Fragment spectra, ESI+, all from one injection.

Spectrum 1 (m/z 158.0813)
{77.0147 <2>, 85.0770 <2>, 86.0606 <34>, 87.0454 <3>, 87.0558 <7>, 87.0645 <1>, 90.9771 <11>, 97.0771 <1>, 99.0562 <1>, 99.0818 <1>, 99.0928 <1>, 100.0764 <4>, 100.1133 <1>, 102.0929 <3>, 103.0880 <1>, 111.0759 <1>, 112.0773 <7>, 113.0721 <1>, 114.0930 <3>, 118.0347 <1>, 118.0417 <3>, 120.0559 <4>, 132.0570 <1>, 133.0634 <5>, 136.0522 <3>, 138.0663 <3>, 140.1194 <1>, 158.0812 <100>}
Composition C7H12NO3+; not identified further. May be an in-source fragment. RT 5.8 min.
Peak assignments: 86.0606 C4H8NO+ (loss of C3H4O2); 87.0454 C4H7O2+ (loss of C3H5NO); 100.0764 C5H10NO+ (loss of C2H2O2); 158.0812 precursor

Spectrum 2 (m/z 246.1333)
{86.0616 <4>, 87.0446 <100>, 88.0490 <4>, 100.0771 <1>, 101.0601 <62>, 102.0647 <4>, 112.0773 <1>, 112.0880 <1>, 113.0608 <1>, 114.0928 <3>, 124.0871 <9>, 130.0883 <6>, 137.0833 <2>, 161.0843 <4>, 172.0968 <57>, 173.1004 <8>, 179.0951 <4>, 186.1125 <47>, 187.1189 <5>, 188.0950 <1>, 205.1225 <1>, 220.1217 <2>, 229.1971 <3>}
C11H20NO5+; most likely C11H19NO5 as [M+H]+. No structure assigned. Class: Carboxylic acids and derivatives. RT 5.8 min.
Possible structures for C11H19NO5 [M+H]+ (probability): CCC(=O)OCCN(CCOC(C)=O)C(C)=O (in silico): 0.14; CCC(=O)N(CCOC(C)=O)CCOC(C)=O (in silico): 0.05; not listed: 0.81
Peak assignments: 87.0446 C4H7O2+; 101.0601 C5H9O2+; 172.0968 C8H14NO3+ (loss of C3H6O2); 186.1125 C9H16NO3+ (loss of C2H4O2)

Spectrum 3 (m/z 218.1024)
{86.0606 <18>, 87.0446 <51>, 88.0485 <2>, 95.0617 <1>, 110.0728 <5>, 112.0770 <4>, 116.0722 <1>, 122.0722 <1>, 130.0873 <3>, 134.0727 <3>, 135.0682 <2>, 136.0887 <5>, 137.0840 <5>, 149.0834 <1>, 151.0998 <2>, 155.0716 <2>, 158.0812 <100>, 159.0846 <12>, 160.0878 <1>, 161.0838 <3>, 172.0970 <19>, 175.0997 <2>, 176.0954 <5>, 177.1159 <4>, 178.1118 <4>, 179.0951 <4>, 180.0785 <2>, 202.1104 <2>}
C9H16NO5+; most likely C9H15NO5 as [M+H]+. No structure assigned. Class: Carboxylic acids and derivatives. RT 5.9 min.
Peak assignments: 86.0606 C4H8NO+; 87.0446 C4H7O2+; 158.0812 C7H12NO3+ (loss of C2H4O2); 172.0970 C8H14NO3+ (loss of CH2O2)

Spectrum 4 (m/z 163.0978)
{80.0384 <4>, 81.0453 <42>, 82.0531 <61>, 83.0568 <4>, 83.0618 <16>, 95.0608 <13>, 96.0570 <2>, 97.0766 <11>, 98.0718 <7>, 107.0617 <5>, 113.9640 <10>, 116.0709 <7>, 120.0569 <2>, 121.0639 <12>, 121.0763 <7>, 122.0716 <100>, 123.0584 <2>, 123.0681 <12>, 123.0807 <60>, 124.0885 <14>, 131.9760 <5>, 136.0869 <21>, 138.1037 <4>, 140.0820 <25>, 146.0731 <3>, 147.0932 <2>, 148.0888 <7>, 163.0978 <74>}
Composition C8H11N4+; not identified further. RT 5.9 min.
Peak assignments: 81.0453 C4H5N2+ (loss of C4H6N2); 83.0618 C4H7N2+ (loss of C4H4N2); 95.0608 C5H7N2+ (loss of C3H4N2); 97.0766 C5H9N2+ (loss of C3H2N2); 98.0718 C4H8N3+ (loss of C4H3N); 107.0617 C6H7N2+ (loss of C2H4N2); 121.0639 C6H7N3+•; 121.0763 C7H9N2+ (loss of CH2N2); 122.0716 C6H8N3+ (loss of C2H3N); 123.0681 C5H7N4+ (loss of C3H4); 136.0869 C7H10N3+ (loss of HCN); 163.0978 precursor

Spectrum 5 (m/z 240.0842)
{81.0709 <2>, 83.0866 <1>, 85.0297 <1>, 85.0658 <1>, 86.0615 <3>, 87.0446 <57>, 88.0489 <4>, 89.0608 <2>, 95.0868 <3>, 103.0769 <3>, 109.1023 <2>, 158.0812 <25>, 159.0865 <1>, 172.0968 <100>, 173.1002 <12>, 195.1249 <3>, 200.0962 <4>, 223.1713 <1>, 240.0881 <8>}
C9H15NNaO5+; most likely C9H15NO5 as [M+Na]+. No structure assigned. Class: Carboxylic acids and derivatives. Another ion of the same compound would help confirm this. RT 5.9 min.
Peak assignments: 87.0446 C4H7O2+; 158.0812 C7H12NO3+ (loss of C2H3NaO2); 172.0968 C8H14NO3+ (loss of CHNaO2); 240.0881 precursor

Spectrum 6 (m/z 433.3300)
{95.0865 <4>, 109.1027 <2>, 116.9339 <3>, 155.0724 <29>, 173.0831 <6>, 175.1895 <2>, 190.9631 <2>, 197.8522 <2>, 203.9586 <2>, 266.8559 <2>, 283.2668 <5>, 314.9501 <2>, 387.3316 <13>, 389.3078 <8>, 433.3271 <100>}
Unassigned. RT 5.9 min.

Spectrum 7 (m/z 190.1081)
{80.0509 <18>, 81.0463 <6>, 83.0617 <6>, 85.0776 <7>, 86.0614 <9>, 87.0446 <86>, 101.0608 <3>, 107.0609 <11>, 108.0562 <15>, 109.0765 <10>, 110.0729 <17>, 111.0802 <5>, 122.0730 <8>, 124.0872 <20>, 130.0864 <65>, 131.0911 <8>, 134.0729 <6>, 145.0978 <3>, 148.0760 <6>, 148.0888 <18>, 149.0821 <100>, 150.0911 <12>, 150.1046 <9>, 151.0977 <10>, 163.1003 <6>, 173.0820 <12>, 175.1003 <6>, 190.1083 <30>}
Composition C8H16NO4+; not identified further. RT 5.9 min.
Peak assignments: 80.0509 C5H6N+; 86.0614 C4H8NO+; 87.0446 C4H7O2+; 111.0802 C7H11O+ (loss of CH5NO3); 130.0864 C6H12NO2+ (loss of C2H4O2); 149.0821 C6H13O4+ (loss of C2H3N); 151.0977 C6H15O4+ (loss of C2HN); 173.0820 C8H13O4+ (loss of NH3); 190.1083 precursor

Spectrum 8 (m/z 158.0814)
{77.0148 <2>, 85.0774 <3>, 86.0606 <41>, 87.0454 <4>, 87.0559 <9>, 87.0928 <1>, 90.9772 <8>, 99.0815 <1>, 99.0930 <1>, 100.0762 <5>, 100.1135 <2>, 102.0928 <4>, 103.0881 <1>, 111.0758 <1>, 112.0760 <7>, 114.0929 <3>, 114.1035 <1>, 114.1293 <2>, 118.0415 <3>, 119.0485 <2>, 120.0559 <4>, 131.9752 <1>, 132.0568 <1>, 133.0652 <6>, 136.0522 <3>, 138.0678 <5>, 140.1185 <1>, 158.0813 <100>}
Composition C7H12NO3+; not identified further. May be an in-source fragment. RT 5.9 min.
Peak assignments: 86.0606 C4H8NO+ (loss of C3H4O2); 87.0454 C4H7O2+ (loss of C3H5NO); 100.0762 C5H10NO+ (loss of C2H2O2); 102.0928 C5H12NO+ (loss of C2O2); 112.0760 C6H10NO+ (loss of CH2O2); 158.0813 precursor

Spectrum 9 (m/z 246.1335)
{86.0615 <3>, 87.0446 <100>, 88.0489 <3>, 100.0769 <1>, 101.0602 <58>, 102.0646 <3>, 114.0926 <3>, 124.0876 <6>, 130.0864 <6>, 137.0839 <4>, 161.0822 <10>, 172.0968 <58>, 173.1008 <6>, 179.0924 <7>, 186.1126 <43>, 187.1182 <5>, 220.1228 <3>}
C11H20NO5+; most likely C11H19NO5 as [M+H]+. No structure assigned. Class: Carboxylic acids and derivatives. RT 5.9 min.
Possible structures for C11H19NO5 [M+H]+ (probability): CCC(=O)OCCN(CCOC(C)=O)C(C)=O (in silico): 0.14; CCC(=O)N(CCOC(C)=O)CCOC(C)=O (in silico): 0.05; not listed: 0.81
Peak assignments: 87.0446 C4H7O2+; 101.0602 C5H9O2+; 130.0864 C6H12NO2+; 161.0822 C7H13O4+ (loss of C4H7NO); 172.0968 C8H14NO3+ (loss of C3H6O2); 179.0924 C7H15O5+ (loss of C4H5N); 186.1126 C9H16NO3+ (loss of C2H4O2)

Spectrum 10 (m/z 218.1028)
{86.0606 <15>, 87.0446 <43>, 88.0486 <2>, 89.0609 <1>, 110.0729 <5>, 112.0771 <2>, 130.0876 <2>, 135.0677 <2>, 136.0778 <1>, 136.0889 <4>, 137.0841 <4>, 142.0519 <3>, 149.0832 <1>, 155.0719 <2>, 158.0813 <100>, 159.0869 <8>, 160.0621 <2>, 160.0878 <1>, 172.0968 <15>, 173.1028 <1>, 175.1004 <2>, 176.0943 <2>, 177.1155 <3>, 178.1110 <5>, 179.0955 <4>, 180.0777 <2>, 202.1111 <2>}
C9H16NO5+; most likely C9H15NO5 as [M+H]+. No structure assigned. Class: Carboxylic acids and derivatives. RT 6.0 min.
Peak assignments: 86.0606 C4H8NO+; 87.0446 C4H7O2+; 158.0813 C7H12NO3+ (loss of C2H4O2); 172.0968 C8H14NO3+ (loss of CH2O2)

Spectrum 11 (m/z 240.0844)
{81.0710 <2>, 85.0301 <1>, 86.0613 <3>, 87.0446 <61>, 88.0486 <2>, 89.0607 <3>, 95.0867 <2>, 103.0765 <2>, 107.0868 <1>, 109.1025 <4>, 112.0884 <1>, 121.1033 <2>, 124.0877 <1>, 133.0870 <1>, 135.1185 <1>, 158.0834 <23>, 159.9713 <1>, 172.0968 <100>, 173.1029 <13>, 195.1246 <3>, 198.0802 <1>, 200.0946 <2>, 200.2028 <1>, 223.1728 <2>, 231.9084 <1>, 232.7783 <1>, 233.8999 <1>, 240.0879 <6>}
C9H15NNaO5+; most likely C9H15NO5 as [M+Na]+. No structure assigned. Class: Carboxylic acids and derivatives. Another ion of the same compound would help confirm this. RT 6.0 min.
Peak assignments: 87.0446 C4H7O2+; 172.0968 C8H14NO3+ (loss of CHNaO2); 240.0879 precursor

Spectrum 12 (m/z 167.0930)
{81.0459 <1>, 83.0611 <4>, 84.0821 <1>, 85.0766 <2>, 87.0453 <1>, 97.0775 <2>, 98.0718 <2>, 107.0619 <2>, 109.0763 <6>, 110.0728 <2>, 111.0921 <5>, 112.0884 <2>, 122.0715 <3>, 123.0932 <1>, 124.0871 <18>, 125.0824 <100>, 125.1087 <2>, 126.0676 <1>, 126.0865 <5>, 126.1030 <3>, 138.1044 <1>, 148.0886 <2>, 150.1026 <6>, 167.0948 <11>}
C7H11N4O+; most likely C7H10N4O as [M+H]+. No structure assigned. Class: Organonitrogen compounds. RT 6.0 min.
Possible structures for C7H10N4O [M+H]+ (probability): CC(=O)Nc1nc(C)nc(C)n1 (in silico): 0.06; CC(=O)Nc1nnc(C)c(C)n1 (in silico): 0.05; N-[6-(methylamino)pyrimidin-4-yl]acetamide, CNc1cc(NC(C)=O)ncn1: 0.04; not listed: 0.85
Peak assignments: 109.0763 C6H9N2+ (loss of CH2N2O); 111.0921 C6H11N2+ (loss of CN2O); 124.0871 C6H10N3+ (loss of HNCO); 125.0824 C5H9N4+ (loss of C2H2O); 167.0948 precursor

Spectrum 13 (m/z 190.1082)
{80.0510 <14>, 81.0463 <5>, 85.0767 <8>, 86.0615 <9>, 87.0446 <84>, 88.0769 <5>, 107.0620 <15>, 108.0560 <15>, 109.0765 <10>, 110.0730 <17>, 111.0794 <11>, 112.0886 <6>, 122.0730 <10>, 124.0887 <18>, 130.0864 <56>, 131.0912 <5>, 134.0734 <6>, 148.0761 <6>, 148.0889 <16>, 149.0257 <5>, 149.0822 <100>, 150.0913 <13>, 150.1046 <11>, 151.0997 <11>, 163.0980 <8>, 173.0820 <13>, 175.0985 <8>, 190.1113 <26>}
Composition C8H16NO4+; not identified further. RT 6.0 min.
Peak assignments: 87.0446 C4H7O2+; 88.0769 C4H10NO+; 130.0864 C6H12NO2+ (loss of C2H4O2); 149.0822 C6H13O4+ (loss of C2H3N); 163.0980 C7H15O4+ (loss of HCN); 173.0820 C8H13O4+ (loss of NH3)

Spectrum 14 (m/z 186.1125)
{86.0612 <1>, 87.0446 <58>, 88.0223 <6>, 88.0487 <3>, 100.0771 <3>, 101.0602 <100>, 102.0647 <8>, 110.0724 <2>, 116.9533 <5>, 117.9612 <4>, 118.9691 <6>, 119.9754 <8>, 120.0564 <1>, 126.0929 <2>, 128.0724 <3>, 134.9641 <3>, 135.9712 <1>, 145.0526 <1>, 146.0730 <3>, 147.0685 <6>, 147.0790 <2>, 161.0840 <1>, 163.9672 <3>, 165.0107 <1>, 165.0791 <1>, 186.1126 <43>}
Composition C9H16NO3+; not identified further. RT 6.0 min.
Peak assignments: 87.0446 C4H7O2+ (loss of C5H9NO); 101.0602 C5H9O2+ (loss of C4H7NO); 186.1126 precursor

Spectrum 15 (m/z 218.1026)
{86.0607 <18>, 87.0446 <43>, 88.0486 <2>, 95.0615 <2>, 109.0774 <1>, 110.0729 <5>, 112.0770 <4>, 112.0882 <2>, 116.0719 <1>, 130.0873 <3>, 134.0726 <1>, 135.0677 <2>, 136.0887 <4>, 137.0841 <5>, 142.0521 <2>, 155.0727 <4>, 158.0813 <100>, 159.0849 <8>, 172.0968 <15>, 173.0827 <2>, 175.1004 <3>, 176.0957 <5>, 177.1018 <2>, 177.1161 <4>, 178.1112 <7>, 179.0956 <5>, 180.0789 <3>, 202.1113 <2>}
C9H16NO5+; most likely C9H15NO5 as [M+H]+. No structure assigned. Class: Carboxylic acids and derivatives. RT 6.1 min.
Peak assignments: 86.0607 C4H8NO+; 87.0446 C4H7O2+; 158.0813 C7H12NO3+ (loss of C2H4O2); 172.0968 C8H14NO3+ (loss of CH2O2)

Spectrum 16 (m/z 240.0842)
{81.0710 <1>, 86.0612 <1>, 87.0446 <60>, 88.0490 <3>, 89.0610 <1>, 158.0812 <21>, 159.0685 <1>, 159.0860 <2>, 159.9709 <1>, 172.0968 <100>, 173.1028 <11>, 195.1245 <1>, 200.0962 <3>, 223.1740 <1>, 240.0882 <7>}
C9H15NNaO5+; most likely C9H15NO5 as [M+Na]+. No structure assigned. Class: Carboxylic acids and derivatives. Another ion of the same compound would help confirm this. RT 6.1 min.
Peak assignments: 87.0446 C4H7O2+; 158.0812 C7H12NO3+ (loss of C2H3NaO2); 172.0968 C8H14NO3+ (loss of CHNaO2); 240.0882 precursor

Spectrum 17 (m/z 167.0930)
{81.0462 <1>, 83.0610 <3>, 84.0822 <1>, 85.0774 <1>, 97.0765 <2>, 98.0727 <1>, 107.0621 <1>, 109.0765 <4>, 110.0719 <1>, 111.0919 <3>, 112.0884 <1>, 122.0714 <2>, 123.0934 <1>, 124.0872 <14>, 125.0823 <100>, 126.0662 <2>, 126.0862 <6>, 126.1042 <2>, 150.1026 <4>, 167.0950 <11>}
C7H11N4O+; most likely C7H10N4O as [M+H]+. No structure assigned. Class: Organonitrogen compounds. RT 6.1 min.
Possible structures for C7H10N4O [M+H]+ (probability): CC(=O)Nc1nc(C)nc(C)n1 (in silico): 0.06; CC(=O)Nc1nnc(C)c(C)n1 (in silico): 0.05; N-[6-(methylamino)pyrimidin-4-yl]acetamide, CNc1cc(NC(C)=O)ncn1: 0.04; not listed: 0.85
Peak assignments: 109.0765 C6H9N2+ (loss of CH2N2O); 124.0872 C6H10N3+ (loss of HNCO); 125.0823 C5H9N4+ (loss of C2H2O); 167.0950 precursor

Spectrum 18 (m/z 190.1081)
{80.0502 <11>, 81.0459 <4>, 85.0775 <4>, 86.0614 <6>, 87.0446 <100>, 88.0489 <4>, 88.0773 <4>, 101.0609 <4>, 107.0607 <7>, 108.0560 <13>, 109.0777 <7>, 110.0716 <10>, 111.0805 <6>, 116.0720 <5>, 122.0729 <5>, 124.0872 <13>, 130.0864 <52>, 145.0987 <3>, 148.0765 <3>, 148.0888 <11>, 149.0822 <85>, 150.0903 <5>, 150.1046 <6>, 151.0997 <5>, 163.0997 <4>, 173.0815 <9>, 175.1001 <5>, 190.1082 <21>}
Composition C8H16NO4+; not identified further. RT 6.1 min.
Peak assignments: 80.0502 C5H6N+; 86.0614 C4H8NO+; 87.0446 C4H7O2+; 101.0609 C5H9O2+ (loss of C3H7NO2); 111.0805 C7H11O+ (loss of CH5NO3); 116.0720 C5H10NO2+ (loss of C3H6O2); 130.0864 C6H12NO2+ (loss of C2H4O2); 149.0822 C6H13O4+ (loss of C2H3N); 173.0815 C8H13O4+ (loss of NH3); 190.1082 precursor

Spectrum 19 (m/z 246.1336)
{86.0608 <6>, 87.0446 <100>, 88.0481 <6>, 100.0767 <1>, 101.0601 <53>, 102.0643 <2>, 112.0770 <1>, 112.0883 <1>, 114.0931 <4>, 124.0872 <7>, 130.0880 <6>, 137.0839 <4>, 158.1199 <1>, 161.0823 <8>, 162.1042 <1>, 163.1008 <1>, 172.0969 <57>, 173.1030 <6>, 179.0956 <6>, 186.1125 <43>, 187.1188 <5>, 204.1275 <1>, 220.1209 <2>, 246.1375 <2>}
C11H20NO5+; most likely C11H19NO5 as [M+H]+. No structure assigned. Class: Carboxylic acids and derivatives. RT 6.1 min.
Possible structures for C11H19NO5 [M+H]+ (probability): CCC(=O)OCCN(CCOC(C)=O)C(C)=O (in silico): 0.14; CCC(=O)N(CCOC(C)=O)CCOC(C)=O (in silico): 0.05; not listed: 0.81
Peak assignments: 86.0608 C4H8NO+; 87.0446 C4H7O2+; 101.0601 C5H9O2+; 161.0823 C7H13O4+ (loss of C4H7NO); 172.0969 C8H14NO3+ (loss of C3H6O2); 186.1125 C9H16NO3+ (loss of C2H4O2); 246.1375 precursor

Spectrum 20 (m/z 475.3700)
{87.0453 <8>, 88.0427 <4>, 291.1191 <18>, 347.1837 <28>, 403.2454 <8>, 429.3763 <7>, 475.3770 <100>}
Unknown. RT 6.1 min.

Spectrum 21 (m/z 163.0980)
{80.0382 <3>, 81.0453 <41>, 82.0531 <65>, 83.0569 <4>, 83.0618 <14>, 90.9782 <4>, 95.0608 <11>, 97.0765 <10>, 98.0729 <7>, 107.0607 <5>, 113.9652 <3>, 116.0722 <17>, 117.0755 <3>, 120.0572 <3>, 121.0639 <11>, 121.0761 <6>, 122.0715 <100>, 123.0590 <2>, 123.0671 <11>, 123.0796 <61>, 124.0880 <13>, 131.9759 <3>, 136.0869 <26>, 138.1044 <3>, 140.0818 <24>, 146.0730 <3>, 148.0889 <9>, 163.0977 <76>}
Composition C8H11N4+; not identified further. RT 6.2 min.
Peak assignments: 81.0453 C4H5N2+ (loss of C4H6N2); 83.0618 C4H7N2+ (loss of C4H4N2); 95.0608 C5H7N2+ (loss of C3H4N2); 97.0765 C5H9N2+ (loss of C3H2N2); 107.0607 C6H7N2+ (loss of C2H4N2); 121.0639 C6H7N3+•; 121.0761 C7H9N2+ (loss of CH2N2); 122.0715 C6H8N3+ (loss of C2H3N); 123.0671 C5H7N4+ (loss of C3H4); 123.0796 C6H9N3+•; 124.0880 C6H10N3+ (loss of C2HN); 136.0869 C7H10N3+ (loss of HCN); 163.0977 precursor

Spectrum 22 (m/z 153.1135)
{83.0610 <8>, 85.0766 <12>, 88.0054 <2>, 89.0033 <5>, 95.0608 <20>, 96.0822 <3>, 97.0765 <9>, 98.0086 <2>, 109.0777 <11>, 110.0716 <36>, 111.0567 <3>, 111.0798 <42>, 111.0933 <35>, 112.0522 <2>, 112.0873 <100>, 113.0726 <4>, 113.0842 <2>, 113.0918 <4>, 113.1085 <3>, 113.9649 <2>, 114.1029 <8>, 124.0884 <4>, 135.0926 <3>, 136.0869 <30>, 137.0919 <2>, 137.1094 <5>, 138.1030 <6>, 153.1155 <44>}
Composition C7H13N4+; not identified further. RT 6.2 min.
Peak assignments: 83.0610 C4H7N2+ (loss of C3H6N2); 85.0766 C4H9N2+ (loss of C3H4N2); 95.0608 C5H7N2+ (loss of C2H6N2); 97.0765 C5H9N2+ (loss of C2H4N2); 110.0716 C5H8N3+ (loss of C2H5N); 112.0873 C5H10N3+ (loss of C2H3N); 114.1029 C5H12N3+ (loss of C2HN); 136.0869 C7H10N3+ (loss of NH3); 153.1155 precursor

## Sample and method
Instrument: Q-Exactive
Method: Q-Exactive LC-MS/MS
Run type: blank
Study: 3D-Maize I
